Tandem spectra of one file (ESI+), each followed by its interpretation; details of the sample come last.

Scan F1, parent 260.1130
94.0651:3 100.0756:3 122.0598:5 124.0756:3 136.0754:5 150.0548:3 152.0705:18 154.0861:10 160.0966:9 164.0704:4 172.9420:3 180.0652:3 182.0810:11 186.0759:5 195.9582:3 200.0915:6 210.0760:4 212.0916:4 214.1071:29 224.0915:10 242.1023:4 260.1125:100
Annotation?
Ion C11H18NO6+, likely [M+H]+ of C11H17NO6; structure open. Likely class: Carboxylic acids and derivatives. Retention 65 s.
Peak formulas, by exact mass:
- m/z 94.0651 C6H8N+
- m/z 100.0756 C5H10NO+
- m/z 122.0598 C7H8NO+
- m/z 124.0756 C7H10NO+
- m/z 136.0754 C8H10NO+
- m/z 150.0548 C8H8NO2+
- m/z 152.0705 C8H10NO2+
- m/z 154.0861 C8H12NO2+
- m/z 160.0966 C7H14NO3+
- m/z 164.0704 C9H10NO2+
- m/z 180.0652 C9H10NO3+
- m/z 182.0810 C9H12NO3+
- m/z 186.0759 C8H12NO4+
- m/z 200.0915 C9H14NO4+
- m/z 210.0760 C10H12NO4+
- m/z 212.0916 C10H14NO4+
- m/z 214.1071 C10H16NO4+
- m/z 224.0915 C11H14NO4+
- m/z 242.1023 C11H16NO5+
- m/z 260.1125 precursor

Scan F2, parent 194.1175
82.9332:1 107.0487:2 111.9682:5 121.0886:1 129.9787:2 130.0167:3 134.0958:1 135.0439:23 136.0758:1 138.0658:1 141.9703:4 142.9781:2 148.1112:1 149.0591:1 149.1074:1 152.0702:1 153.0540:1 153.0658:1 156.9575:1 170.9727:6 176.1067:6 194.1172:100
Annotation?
Ion C11H16NO2+, likely [M+H]+ of C11H15NO2; structure open. Retention 102 s.
Peak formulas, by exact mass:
- m/z 107.0487 C7H7O+
- m/z 134.0958 C9H12N+
- m/z 135.0439 C8H7O2+
- m/z 136.0758 C8H10NO+
- m/z 149.0591 C9H9O2+
- m/z 152.0702 C8H10NO2+
- m/z 176.1067 C11H14NO+
- m/z 194.1172 precursor
Structure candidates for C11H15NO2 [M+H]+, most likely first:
- 2-phenyl-2-(propylamino)acetic acid, CCCNC(C(=O)O)c1ccccc1 0.41
- none of these 0.59

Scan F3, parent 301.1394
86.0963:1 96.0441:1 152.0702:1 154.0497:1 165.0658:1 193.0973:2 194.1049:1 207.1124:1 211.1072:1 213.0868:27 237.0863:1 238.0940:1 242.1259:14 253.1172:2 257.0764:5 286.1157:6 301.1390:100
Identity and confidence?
Ion C13H21N2O6+, likely [M+H]+ of C13H20N2O6; structure open. Retention 77 s.
Peak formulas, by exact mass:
- m/z 165.0658 C8H9N2O2+
- m/z 193.0973 C10H13N2O2+
- m/z 213.0868 C9H13N2O4+
- m/z 242.1259 C11H18N2O4+•
- m/z 253.1172 C12H17N2O4+
- m/z 257.0764 C10H13N2O6+
- m/z 286.1157 C12H18N2O6+•
- m/z 301.1390 precursor
Structure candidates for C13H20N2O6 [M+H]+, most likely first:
- COC1=C(NC=CCO)CC(O)(CO)CC1=NCC(=O)O (in silico) 0.08
- CC=CNC1=C(OC)C(=NCC(=O)O)C(O)C(O)(CO)C1 (in silico) 0.03
- none of these 0.89

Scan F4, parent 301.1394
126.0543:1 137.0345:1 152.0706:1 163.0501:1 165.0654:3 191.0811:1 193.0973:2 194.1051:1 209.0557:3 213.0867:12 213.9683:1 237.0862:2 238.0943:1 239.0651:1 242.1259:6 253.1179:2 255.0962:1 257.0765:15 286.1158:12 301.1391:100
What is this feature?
Ion C13H21N2O6+, likely [M+H]+ of C13H20N2O6; structure open. Likely class: Carboxylic acids and derivatives. Retention 64 s.
Peak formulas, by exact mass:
- m/z 137.0345 C6H5N2O2+
- m/z 163.0501 C8H7N2O2+
- m/z 165.0654 C8H9N2O2+
- m/z 193.0973 C10H13N2O2+
- m/z 194.1051 C10H14N2O2+•
- m/z 213.0867 C9H13N2O4+
- m/z 237.0862 C11H13N2O4+
- m/z 242.1259 C11H18N2O4+•
- m/z 253.1179 C12H17N2O4+
- m/z 257.0765 C10H13N2O6+
- m/z 286.1158 C12H18N2O6+•
- m/z 301.1391 precursor

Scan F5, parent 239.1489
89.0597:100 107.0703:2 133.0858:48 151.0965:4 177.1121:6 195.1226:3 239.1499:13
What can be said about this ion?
The ion is C10H23O6+. Possibly formed in the source. Retention 149 s.
Peak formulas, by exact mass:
- m/z 89.0597 C4H9O2+
- m/z 133.0858 C6H13O3+
- m/z 177.1121 C8H17O4+
- m/z 239.1499 precursor

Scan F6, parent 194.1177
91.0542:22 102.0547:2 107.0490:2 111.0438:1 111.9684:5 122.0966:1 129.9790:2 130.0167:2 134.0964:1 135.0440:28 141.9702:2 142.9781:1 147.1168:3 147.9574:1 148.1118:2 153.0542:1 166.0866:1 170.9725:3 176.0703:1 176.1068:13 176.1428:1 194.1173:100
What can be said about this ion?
Ion C11H16NO2+, likely [M+H]+ of C11H15NO2; structure open. Retention 118 s.
Peak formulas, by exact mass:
- m/z 91.0542 C7H7+
- m/z 102.0547 C4H8NO2+
- m/z 107.0490 C7H7O+
- m/z 134.0964 C9H12N+
- m/z 135.0440 C8H7O2+
- m/z 148.1118 C10H14N+
- m/z 166.0866 C9H12NO2+
- m/z 176.1068 C11H14NO+
- m/z 194.1173 precursor
Structure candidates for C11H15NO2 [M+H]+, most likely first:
- 2-phenyl-2-(propylamino)acetic acid, CCCNC(C(=O)O)c1ccccc1 0.13
- 2-phenyl-2-(trimethylazaniumyl)acetate, C[N+](C)(C)C(C(=O)[O-])c1ccccc1 0.07
- none of these 0.80

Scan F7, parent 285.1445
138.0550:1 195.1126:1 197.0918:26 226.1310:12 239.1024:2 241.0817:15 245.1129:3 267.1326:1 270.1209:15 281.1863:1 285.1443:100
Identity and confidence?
Neutral formula C13H20N2O5 ([M+H]+); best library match Palythene, SMILES OC(=O)CN=C1CC(O)(CO)CC(NC=CC)=C1OC. Could also be CCC=NC1=C(OC)C(=NCC(=O)O)CC(O)(CO)C1. Retention 92 s.
Peak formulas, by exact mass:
- m/z 138.0550 C7H8NO2+
- m/z 195.1126 C10H15N2O2+
- m/z 197.0918 C9H13N2O3+
- m/z 226.1310 C11H18N2O3+•
- m/z 239.1024 C11H15N2O4+
- m/z 241.0817 C10H13N2O5+
- m/z 270.1209 C12H18N2O5+•
- m/z 285.1443 precursor

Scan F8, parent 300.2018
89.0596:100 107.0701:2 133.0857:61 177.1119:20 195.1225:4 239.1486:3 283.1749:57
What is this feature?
C12H26O7, seen as [M+NH4]+; assigned to Hexaethylene glycol, OCCOCCOCCOCCOCCOCCO. Retention 173 s.
Peak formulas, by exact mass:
- m/z 89.0596 C4H9O2+
- m/z 133.0857 C6H13O3+
- m/z 283.1749 C12H27O7+
Structure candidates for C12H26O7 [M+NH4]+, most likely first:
- Hexaethylene glycol, OCCOCCOCCOCCOCCOCCO 0.95
- none of these 0.05

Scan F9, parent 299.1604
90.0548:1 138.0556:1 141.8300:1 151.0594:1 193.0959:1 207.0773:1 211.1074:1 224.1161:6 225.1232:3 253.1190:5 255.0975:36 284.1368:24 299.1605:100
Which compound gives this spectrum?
Ion C14H23N2O5+, likely [M+H]+ of C14H22N2O5; structure open. Retention 129 s.
Peak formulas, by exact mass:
- m/z 224.1161 C11H16N2O3+•
- m/z 225.1232 C11H17N2O3+
- m/z 253.1190 C12H17N2O4+
- m/z 255.0975 C11H15N2O5+
- m/z 284.1368 C13H20N2O5+•
- m/z 299.1605 precursor

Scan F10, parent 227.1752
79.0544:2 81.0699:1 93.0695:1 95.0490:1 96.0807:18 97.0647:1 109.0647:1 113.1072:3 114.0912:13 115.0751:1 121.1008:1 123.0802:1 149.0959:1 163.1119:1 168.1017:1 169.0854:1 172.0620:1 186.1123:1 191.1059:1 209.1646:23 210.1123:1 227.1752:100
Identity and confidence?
The ion is C12H23N2O2+. Retention 146 s.
Peak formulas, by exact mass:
- m/z 79.0544 C6H7+
- m/z 96.0807 C6H10N+
- m/z 97.0647 C6H9O+
- m/z 113.1072 C6H13N2+
- m/z 114.0912 C6H12NO+
- m/z 115.0751 C6H11O2+
- m/z 123.0802 C8H11O+
- m/z 149.0959 C10H13O+
- m/z 209.1646 C12H21N2O+
- m/z 227.1752 precursor

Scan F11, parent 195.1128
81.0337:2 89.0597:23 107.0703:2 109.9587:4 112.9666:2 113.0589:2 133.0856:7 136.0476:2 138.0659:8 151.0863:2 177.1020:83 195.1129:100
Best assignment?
The ion is C10H15N2O2+. Retention 78 s.
Peak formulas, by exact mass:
- m/z 177.1020 C10H13N2O+
- m/z 195.1129 precursor

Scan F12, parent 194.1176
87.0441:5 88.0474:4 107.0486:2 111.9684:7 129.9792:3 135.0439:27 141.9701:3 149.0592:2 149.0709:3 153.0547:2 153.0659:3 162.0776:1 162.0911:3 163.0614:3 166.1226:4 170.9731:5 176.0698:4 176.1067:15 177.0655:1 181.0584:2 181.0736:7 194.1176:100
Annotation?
Ion C11H16NO2+, likely [M+H]+ of C11H15NO2; structure open. Retention 157 s.
Peak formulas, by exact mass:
- m/z 87.0441 C4H7O2+
- m/z 107.0486 C7H7O+
- m/z 135.0439 C8H7O2+
- m/z 149.0592 C9H9O2+
- m/z 162.0911 C10H12NO+
- m/z 166.1226 C10H16NO+
- m/z 176.1067 C11H14NO+
- m/z 194.1176 precursor

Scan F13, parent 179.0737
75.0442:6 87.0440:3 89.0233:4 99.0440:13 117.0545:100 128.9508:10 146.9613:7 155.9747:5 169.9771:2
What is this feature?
(4-carboxy-3-hydroxybutyl)-dimethylsulfanium, C[S+](C)CCC(O)CC(=O)O or a close isomer (C7H15O3S, [M]+). Retention 47 s.
Peak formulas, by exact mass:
- m/z 75.0442 C3H7O2+
- m/z 99.0440 C5H7O2+
- m/z 117.0545 C5H9O3+

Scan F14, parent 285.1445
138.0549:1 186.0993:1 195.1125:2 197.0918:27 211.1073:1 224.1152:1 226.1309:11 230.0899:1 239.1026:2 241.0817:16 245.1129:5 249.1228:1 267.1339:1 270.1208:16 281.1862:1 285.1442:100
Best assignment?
Level 2: Palythene | C13H20N2O5 | [M+H]+ | CC=CNC1=C(OC)C(=NCC(=O)O)CC(O)(CO)C1 Could also be CCC=NC1=C(OC)C(=NCC(=O)O)CC(O)(CO)C1. Retention 75 s.
Peak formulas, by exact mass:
- m/z 138.0549 C7H8NO2+
- m/z 195.1125 C10H15N2O2+
- m/z 197.0918 C9H13N2O3+
- m/z 226.1309 C11H18N2O3+•
- m/z 239.1026 C11H15N2O4+
- m/z 241.0817 C10H13N2O5+
- m/z 267.1339 C13H19N2O4+
- m/z 270.1208 C12H18N2O5+•
- m/z 285.1442 precursor

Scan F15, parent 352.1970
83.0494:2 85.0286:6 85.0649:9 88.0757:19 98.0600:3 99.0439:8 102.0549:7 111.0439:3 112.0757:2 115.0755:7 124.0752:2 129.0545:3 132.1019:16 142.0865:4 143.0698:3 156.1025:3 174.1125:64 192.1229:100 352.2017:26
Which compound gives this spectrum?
Ion C15H30NO8+, likely [M+H]+ of C15H29NO8; structure open. Likely class: Organooxygen compounds. Retention 113 s.
Peak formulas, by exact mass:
- m/z 85.0286 C4H5O2+
- m/z 85.0649 C5H9O+
- m/z 88.0757 C4H10NO+
- m/z 99.0439 C5H7O2+
- m/z 102.0549 C4H8NO2+
- m/z 115.0755 C6H11O2+
- m/z 132.1019 C6H14NO2+
- m/z 142.0865 C7H12NO2+
- m/z 174.1125 C8H16NO3+
- m/z 192.1229 C8H18NO4+
Structure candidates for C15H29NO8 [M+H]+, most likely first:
- COC1COC(OC2C(C)OC(O)C(O)C2N(C)C)C(OC)C1O 0.09
- COC1C(O)C(C)OC(OC2C(C)OC(O)C(O)C2N(C)C)C1O (in silico) 0.06
- COC1C(OC2C(O)OC(C)C(O)C2N(C)C)OC(C)C(O)C1O (in silico) 0.03
- none of these 0.82

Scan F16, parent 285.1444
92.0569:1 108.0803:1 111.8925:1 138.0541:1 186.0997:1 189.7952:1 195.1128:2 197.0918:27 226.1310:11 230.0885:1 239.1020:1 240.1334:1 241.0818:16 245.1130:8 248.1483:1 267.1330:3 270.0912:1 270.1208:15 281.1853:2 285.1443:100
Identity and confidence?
C13H20N2O5, seen as [M+H]+. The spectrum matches Palythene, CC=CNC1=C(OC)C(=NCC(=O)O)CC(O)(CO)C1 (MSI level 2). Alternative with the same formula: CCC=NC1=C(OC)C(=NCC(=O)O)CC(O)(CO)C1. Retention 97 s.
Peak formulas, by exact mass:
- m/z 138.0541 C7H8NO2+
- m/z 195.1128 C10H15N2O2+
- m/z 197.0918 C9H13N2O3+
- m/z 226.1310 C11H18N2O3+•
- m/z 239.1020 C11H15N2O4+
- m/z 241.0818 C10H13N2O5+
- m/z 267.1330 C13H19N2O4+
- m/z 270.1208 C12H18N2O5+•
- m/z 285.1443 precursor

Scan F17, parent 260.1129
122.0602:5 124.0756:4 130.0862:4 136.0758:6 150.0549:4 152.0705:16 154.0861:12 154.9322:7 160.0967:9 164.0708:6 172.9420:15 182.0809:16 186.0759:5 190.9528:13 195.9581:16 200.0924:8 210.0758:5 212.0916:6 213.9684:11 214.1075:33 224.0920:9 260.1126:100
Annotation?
Ion C11H18NO6+, likely [M+H]+ of C11H17NO6; structure open. Likely class: Carboxylic acids and derivatives. Retention 77 s.
Peak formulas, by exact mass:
- m/z 122.0602 C7H8NO+
- m/z 124.0756 C7H10NO+
- m/z 130.0862 C6H12NO2+
- m/z 136.0758 C8H10NO+
- m/z 150.0549 C8H8NO2+
- m/z 152.0705 C8H10NO2+
- m/z 154.0861 C8H12NO2+
- m/z 160.0967 C7H14NO3+
- m/z 164.0708 C9H10NO2+
- m/z 182.0809 C9H12NO3+
- m/z 186.0759 C8H12NO4+
- m/z 200.0924 C9H14NO4+
- m/z 210.0758 C10H12NO4+
- m/z 212.0916 C10H14NO4+
- m/z 214.1075 C10H16NO4+
- m/z 224.0920 C11H14NO4+
- m/z 260.1126 precursor
Structure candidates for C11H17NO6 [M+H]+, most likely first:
- COC(=O)CNC1=C(OC)C(=O)CC(O)(CO)C1 0.06
- COC1=C(NC(C)C(=O)O)CC(O)(CO)CC1=O 0.05
- none of these 0.89

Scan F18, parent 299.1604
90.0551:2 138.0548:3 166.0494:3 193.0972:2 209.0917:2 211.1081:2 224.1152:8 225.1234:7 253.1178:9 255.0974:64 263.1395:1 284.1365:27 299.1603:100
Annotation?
Ion C14H23N2O5+, likely [M+H]+ of C14H22N2O5; structure open. Retention 134 s.
Peak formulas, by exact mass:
- m/z 166.0494 C8H8NO3+
- m/z 224.1152 C11H16N2O3+•
- m/z 225.1234 C11H17N2O3+
- m/z 253.1178 C12H17N2O4+
- m/z 255.0974 C11H15N2O5+
- m/z 284.1365 C13H20N2O5+•
- m/z 299.1603 precursor

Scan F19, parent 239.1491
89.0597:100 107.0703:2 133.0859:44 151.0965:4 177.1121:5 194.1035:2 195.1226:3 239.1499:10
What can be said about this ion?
The ion is C10H23O6+. Possibly formed in the source. Retention 143 s.
Peak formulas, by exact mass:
- m/z 89.0597 C4H9O2+
- m/z 133.0859 C6H13O3+
- m/z 177.1121 C8H17O4+
- m/z 239.1499 precursor

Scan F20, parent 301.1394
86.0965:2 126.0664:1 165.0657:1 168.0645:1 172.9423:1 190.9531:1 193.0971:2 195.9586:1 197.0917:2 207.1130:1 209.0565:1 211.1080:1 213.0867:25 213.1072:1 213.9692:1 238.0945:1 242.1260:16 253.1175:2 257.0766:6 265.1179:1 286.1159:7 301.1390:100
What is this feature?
Ion C13H21N2O6+, likely [M+H]+ of C13H20N2O6; structure open. Retention 70 s.
Peak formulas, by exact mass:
- m/z 86.0965 C5H12N+
- m/z 165.0657 C8H9N2O2+
- m/z 193.0971 C10H13N2O2+
- m/z 197.0917 C9H13N2O3+
- m/z 213.0867 C9H13N2O4+
- m/z 213.1072 C6H17N2O6+
- m/z 242.1260 C11H18N2O4+•
- m/z 253.1175 C12H17N2O4+
- m/z 257.0766 C10H13N2O6+
- m/z 286.1159 C12H18N2O6+•
- m/z 301.1390 precursor

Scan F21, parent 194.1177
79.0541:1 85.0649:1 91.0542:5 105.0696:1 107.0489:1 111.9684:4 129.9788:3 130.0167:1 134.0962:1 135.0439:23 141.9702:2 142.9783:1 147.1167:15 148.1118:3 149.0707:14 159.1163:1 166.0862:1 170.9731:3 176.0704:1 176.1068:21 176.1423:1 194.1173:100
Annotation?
The ion is C11H16NO2+. Retention 124 s.
Peak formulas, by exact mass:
- m/z 91.0542 C7H7+
- m/z 107.0489 C7H7O+
- m/z 135.0439 C8H7O2+
- m/z 148.1118 C10H14N+
- m/z 166.0862 C9H12NO2+
- m/z 176.1068 C11H14NO+
- m/z 194.1173 precursor

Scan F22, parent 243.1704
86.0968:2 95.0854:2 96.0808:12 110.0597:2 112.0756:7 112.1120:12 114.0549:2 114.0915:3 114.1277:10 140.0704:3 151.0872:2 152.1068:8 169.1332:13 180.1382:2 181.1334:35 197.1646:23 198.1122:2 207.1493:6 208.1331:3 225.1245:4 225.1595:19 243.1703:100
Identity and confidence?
The ion is C12H23N2O3+. Retention 79 s.
Peak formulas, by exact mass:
- m/z 86.0968 C5H12N+
- m/z 95.0854 C7H11+
- m/z 96.0808 C6H10N+
- m/z 110.0597 C6H8NO+
- m/z 112.0756 C6H10NO+
- m/z 112.1120 C7H14N+
- m/z 114.0549 C5H8NO2+
- m/z 114.0915 C6H12NO+
- m/z 114.1277 C7H16N+
- m/z 140.0704 C7H10NO2+
- m/z 152.1068 C9H14NO+
- m/z 169.1332 C9H17N2O+
- m/z 180.1382 C11H18NO+
- m/z 181.1334 C10H17N2O+
- m/z 197.1646 C11H21N2O+
- m/z 198.1122 C10H16NO3+
- m/z 207.1493 C12H19N2O+
- m/z 208.1331 C12H18NO2+
- m/z 225.1595 C12H21N2O2+
- m/z 243.1703 precursor

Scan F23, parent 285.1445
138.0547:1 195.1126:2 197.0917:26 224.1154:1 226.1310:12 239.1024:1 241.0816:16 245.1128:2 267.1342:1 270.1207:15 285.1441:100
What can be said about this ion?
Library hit: Palythene; C13H20N2O5; [M+H]+; CC=CNC1=C(OC)C(=NCC(=O)O)CC(O)(CO)C1. Ambiguous: CCC=NC1=C(OC)C(=NCC(=O)O)CC(O)(CO)C1 fits too. Retention 86 s.
Peak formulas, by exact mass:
- m/z 138.0547 C7H8NO2+
- m/z 195.1126 C10H15N2O2+
- m/z 197.0917 C9H13N2O3+
- m/z 226.1310 C11H18N2O3+•
- m/z 239.1024 C11H15N2O4+
- m/z 241.0816 C10H13N2O5+
- m/z 267.1342 C13H19N2O4+
- m/z 270.1207 C12H18N2O5+•
- m/z 285.1441 precursor

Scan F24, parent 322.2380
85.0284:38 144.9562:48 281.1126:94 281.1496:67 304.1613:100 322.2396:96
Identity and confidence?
Unknown. Retention 115 s.

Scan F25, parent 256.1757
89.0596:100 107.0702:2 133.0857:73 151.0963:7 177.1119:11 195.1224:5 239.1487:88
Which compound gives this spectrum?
C10H22O6, seen as [M+NH4]+; assigned to pentaethylene glycol, OCCOCCOCCOCCOCCO. Retention 143 s.
Peak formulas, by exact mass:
- m/z 89.0596 C4H9O2+
- m/z 133.0857 C6H13O3+
- m/z 151.0963 C6H15O4+
- m/z 177.1119 C8H17O4+
- m/z 195.1224 C8H19O5+
- m/z 239.1487 C10H23O6+
Structure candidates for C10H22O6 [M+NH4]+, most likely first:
- pentaethylene glycol, OCCOCCOCCOCCOCCO 0.91
- none of these 0.09

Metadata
Source given for the study: environmental samples
Acquired on: Q Exactive
Preparation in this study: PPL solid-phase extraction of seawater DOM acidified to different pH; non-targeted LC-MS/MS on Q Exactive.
Extract: PPL solid-phase extraction at pH 4
Treatment: sample pH 4 before extraction
Material: seawater dissolved organic matter
Setting: coastal pier, seawater
Study: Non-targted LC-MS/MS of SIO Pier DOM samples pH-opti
